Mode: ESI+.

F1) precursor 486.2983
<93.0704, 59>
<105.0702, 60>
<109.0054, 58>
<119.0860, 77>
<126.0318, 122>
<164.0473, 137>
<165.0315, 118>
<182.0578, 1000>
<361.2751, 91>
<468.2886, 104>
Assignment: C25H45NO6P+ fits the precursor and fragments; [M+H]+ of C25H44NO6P. Structure not assigned. RT = 5.5 min.
Peak formulas, by exact mass: 93.0704 = C7H9+; 105.0702 = C8H9+; 109.0054 = C2H6O3P+; 119.0860 = C9H11+; 126.0318 = C2H9NO3P+; 164.0473 = C5H11NO3P+; 165.0315 = C5H10O4P+; 182.0578 = C5H13NO4P+; 361.2751 = C23H37O3+; 468.2886 = C25H43NO5P+ loss of H2O

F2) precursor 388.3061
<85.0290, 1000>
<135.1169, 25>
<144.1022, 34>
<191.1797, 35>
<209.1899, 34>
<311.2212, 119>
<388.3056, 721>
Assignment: Lipid: CAR 14:0;O (C21H41NO5, [M+H]+). RT = 4.0 min.
Peak formulas, by exact mass: 85.0290 = C4H5O2+; 388.3056 = C21H42NO5+ precursor

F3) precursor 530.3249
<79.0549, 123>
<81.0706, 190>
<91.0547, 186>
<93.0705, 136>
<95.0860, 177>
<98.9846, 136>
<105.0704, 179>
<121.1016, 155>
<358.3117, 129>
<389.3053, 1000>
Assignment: LPE 22:4, C27H48NO7P, [M+H]+; lysophosphatidylethanolamine by its class-specific fragments. RT = 6.0 min.
Peak formulas, by exact mass: 79.0549 = C6H7+; 81.0706 = C6H9+; 91.0547 = C7H7+; 93.0705 = C7H9+; 95.0860 = C7H11+; 98.9846 = H4O4P+; 105.0704 = C8H9+; 121.1016 = C9H13+; 358.3117 = C24H40NO+; 389.3053 = C25H41O3+

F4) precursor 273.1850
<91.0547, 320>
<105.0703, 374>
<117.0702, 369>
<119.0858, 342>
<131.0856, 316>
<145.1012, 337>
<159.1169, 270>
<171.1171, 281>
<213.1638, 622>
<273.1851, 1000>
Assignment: Ion formula C18H25O2+; adduct and structure open. Confidence 1.00. RT = 5.5 min.
Peak formulas, by exact mass: 91.0547 = C7H7+; 105.0703 = C8H9+; 117.0702 = C9H9+; 119.0858 = C9H11+; 131.0856 = C10H11+; 145.1012 = C11H13+; 159.1169 = C12H15+; 171.1171 = C13H15+; 213.1638 = C16H21+ loss of C2H4O2; 273.1851 = C18H25O2+ precursor

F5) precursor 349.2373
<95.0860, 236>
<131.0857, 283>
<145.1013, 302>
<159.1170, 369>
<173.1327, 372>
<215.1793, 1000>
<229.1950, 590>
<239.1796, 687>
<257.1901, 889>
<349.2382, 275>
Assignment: Ion formula C21H33O4+; adduct and structure open. Confidence 1.00. RT = 4.9 min.
Peak formulas, by exact mass: 95.0860 = C7H11+; 131.0857 = C10H11+; 145.1013 = C11H13+; 159.1170 = C12H15+; 173.1327 = C13H17+; 215.1793 = C16H23+; 229.1950 = C17H25+; 239.1796 = C18H23+; 257.1901 = C18H25O+ loss of C3H8O3; 349.2382 = C21H33O4+ precursor

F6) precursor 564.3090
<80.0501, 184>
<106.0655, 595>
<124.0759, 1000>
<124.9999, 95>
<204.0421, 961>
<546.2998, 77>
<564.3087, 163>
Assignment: Formula only (level 4): C30H46NO7P, [M+H]+. RT = 5.6 min.
Peak formulas, by exact mass: 80.0501 = C5H6N+; 106.0655 = C7H8N+; 124.0759 = C7H10NO+; 124.9999 = C2H6O4P+; 204.0421 = C7H11NO4P+; 546.2998 = C30H45NO6P+ loss of H2O; 564.3087 = C30H47NO7P+ precursor

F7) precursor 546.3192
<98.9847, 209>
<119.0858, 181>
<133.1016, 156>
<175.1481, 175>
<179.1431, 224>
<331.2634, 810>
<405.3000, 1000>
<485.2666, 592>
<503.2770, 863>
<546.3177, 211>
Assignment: C27H49NO8P+; most likely C27H48NO8P as [M+H]+. No structure assigned. Likely class: Glycerophospholipids. Confidence 0.89. RT = 5.0 min.
Peak formulas, by exact mass: 98.9847 = H4O4P+; 119.0858 = C9H11+; 133.1016 = C10H13+; 175.1481 = C13H19+; 179.1431 = C12H19O+; 331.2634 = C22H35O2+; 405.3000 = C25H41O4+; 485.2666 = C25H42O7P+ loss of C2H7NO; 503.2770 = C25H44O8P+ loss of C2H5N; 546.3177 = C27H49NO8P+ precursor
Possible structures for C27H48NO8P [M+H]+ (probability): 0.09 CCCCCc1oc(C=CCCCCCCCCC(=O)OCC(O)COP(=O)(O)OCCN)c(C)c1C (in silico); 0.03 CCCCCc1oc(C=CCCCCCCCCC(=O)OC(CO)COP(=O)(O)OCCN)c(C)c1C (in silico); 0.88 none of these

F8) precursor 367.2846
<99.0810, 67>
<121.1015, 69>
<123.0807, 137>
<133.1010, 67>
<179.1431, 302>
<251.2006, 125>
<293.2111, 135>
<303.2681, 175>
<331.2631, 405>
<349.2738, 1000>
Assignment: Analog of FA 18:2;O; mass difference +70.0419, +C4H6O. Ion C22H39O4+, neutral C22H38O4. The formula is firmer than the structure. RT = 6.1 min.
Peak formulas, by exact mass: 99.0810 = C6H11O+; 121.1015 = C9H13+; 133.1010 = C10H13+; 179.1431 = C12H19O+; 251.2006 = C16H27O2+; 293.2111 = C18H29O3+ loss of C4H10O; 303.2681 = C21H35O+ loss of CH2O2 + H2O; 331.2631 = C22H35O2+ loss of 2 H2O; 349.2738 = C22H37O3+ loss of H2O

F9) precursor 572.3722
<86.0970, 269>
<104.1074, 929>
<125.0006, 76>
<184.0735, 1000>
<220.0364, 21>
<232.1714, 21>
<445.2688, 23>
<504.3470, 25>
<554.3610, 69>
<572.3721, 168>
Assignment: LPC 22:4, C30H54NO7P, [M+H]+; lysophosphatidylcholine by its class-specific fragments. RT = 6.1 min.
Peak formulas, by exact mass: 86.0970 = C5H12N+; 104.1074 = C5H14NO+; 125.0006 = C2H6O4P+; 184.0735 = C5H15NO4P+; 554.3610 = C30H53NO6P+ loss of H2O; 572.3721 = C30H55NO7P+ precursor

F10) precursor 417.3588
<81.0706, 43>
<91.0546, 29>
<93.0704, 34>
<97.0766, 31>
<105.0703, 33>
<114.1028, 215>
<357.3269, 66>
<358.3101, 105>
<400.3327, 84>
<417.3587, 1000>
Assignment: C25H45N4O+; most likely C25H44N4O as [M+H]+. No structure assigned. Confidence 0.90. RT = 5.0 min.
Peak formulas, by exact mass: 81.0706 = C6H9+; 91.0546 = C7H7+; 93.0704 = C7H9+; 97.0766 = C5H9N2+; 105.0703 = C8H9+; 114.1028 = C5H12N3+; 357.3269 = C24H41N2+ loss of CH4N2O; 358.3101 = C22H38N4+•; 400.3327 = C25H42N3O+ loss of NH3; 417.3587 = C25H45N4O+ precursor

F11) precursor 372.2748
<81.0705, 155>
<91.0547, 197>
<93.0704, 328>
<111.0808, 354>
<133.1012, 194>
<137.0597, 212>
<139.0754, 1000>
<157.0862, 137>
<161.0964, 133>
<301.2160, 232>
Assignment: C20H38NO5+; most likely C20H34O5 as [M+NH4]+. No structure assigned. Likely class: Fatty Acyls. Confidence 0.97. RT = 4.7 min.
Peak formulas, by exact mass: 81.0705 = C6H9+; 91.0547 = C7H7+; 93.0704 = C7H9+; 111.0808 = C7H11O+; 133.1012 = C10H13+; 137.0597 = C8H9O2+; 139.0754 = C8H11O2+; 157.0862 = C8H13O3+; 161.0964 = C11H13O+

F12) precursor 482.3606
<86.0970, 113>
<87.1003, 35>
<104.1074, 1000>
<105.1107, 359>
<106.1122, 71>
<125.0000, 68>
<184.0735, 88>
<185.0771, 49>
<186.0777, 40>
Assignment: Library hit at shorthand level: LPC O-16:0 | C24H52NO6P | [M+H]+. Belongs to ether lysophosphatidylcholine. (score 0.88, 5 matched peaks). RT = 6.0 min.
Peak formulas, by exact mass: 86.0970 = C5H12N+; 104.1074 = C5H14NO+; 125.0000 = C2H6O4P+; 184.0735 = C5H15NO4P+

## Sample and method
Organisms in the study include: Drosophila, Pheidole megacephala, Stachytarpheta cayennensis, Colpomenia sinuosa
Mass spectrometer: Q Exactive
Sample: latitude and longitude as deposited: 21.64 N, 158.07 W; extract: methanol-water (4:1); material: insect; method: C18 reverse phase, positive mode, Q Exactive
Title: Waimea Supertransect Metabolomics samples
